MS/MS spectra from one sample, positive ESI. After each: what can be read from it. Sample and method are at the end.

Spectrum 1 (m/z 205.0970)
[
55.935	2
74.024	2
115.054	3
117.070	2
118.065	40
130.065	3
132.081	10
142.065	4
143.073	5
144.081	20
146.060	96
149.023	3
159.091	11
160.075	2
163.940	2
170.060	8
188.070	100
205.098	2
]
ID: Putatively Tryptophan (C11H12N2O2, [M+H]+): NC(Cc1c[nH]c2ccccc12)C(=O)O A positional isomer or stereoisomer could give the same spectrum. (Indoles and derivatives). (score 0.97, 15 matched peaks). RT 151 s.
Peak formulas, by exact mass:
- 74.024 = C2H4NO2+
- 115.054 = C9H7+ (loss of C2H6N2O2)
- 117.070 = C9H9+ (loss of C2H4N2O2)
- 118.065 = C8H8N+ (*c1c[nH]c2ccccc12)
- 130.065 = C9H8N+ indolylmethyl (quinolinium)
- 132.081 = C9H10N+ (*Cc1c[nH]c2ccccc12)
- 142.065 = C10H8N+ (loss of CH5NO2)
- 144.081 = C10H10N+ (loss of CH3NO2)
- 146.060 = C9H8NO+ (loss of C2H5NO)
- 159.091 = C10H11N2+ tryptophan immonium
- 160.075 = C10H10NO+ (loss of CH3NO)
- 170.060 = C11H8NO+ (loss of H2O + NH3)
- 188.070 = C11H10NO2+ (loss of NH3)
- 205.098 = C11H13N2O2+ precursor

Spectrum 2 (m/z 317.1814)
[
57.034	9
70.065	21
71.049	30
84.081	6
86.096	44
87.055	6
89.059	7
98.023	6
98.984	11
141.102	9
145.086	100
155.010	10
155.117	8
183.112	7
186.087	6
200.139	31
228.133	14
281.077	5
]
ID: C13H25N4O5+; most likely C13H24N4O5 as [M+H]+. No structure assigned. Estimated probability 0.99. RT 153 s.
Peak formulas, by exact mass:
- 57.034 = C3H5O+
- 70.065 = C4H8N+
- 71.049 = C4H7O+
- 84.081 = C5H10N+
- 86.096 = C5H12N+
- 87.055 = C3H7N2O+
- 89.059 = C4H9O2+
- 98.023 = C4H4NO2+
- 141.102 = C7H13N2O+
- 145.086 = C7H13O3+
- 155.117 = C8H15N2O+
- 183.112 = C9H15N2O2+
- 186.087 = C7H12N3O3+
- 200.139 = C9H18N3O2+
- 228.133 = C10H18N3O3+ (loss of C3H7NO2)

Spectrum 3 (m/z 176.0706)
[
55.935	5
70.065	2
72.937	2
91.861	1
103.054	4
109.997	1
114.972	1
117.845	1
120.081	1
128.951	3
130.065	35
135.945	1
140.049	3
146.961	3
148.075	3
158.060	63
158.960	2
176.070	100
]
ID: C10H10NO2+; most likely C10H9NO2 as [M+H]+. No structure assigned. Estimated probability 0.92. RT 155 s.
Peak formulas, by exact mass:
- 103.054 = C8H7+ (loss of C2H3NO2)
- 130.065 = C9H8N+ (loss of CH2O2)
- 140.049 = C10H6N+ (loss of 2 H2O)
- 148.075 = C9H10NO+ (loss of CO)
- 158.060 = C10H8NO+ (loss of H2O)
- 176.070 = C10H10NO2+ precursor

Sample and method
Species: Mus musculus
Mass spectrometer: Q Exactive
Preparation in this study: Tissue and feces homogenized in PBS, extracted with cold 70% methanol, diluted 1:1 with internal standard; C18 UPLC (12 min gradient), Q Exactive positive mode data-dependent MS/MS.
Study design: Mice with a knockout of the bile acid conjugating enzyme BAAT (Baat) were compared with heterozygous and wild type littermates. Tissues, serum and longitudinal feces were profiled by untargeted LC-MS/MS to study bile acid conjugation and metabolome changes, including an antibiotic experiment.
Material: feces
Genotype: heterozygous Baat knockout
Extract: 70% methanol
Title: BAAT knockout mouse metabolome
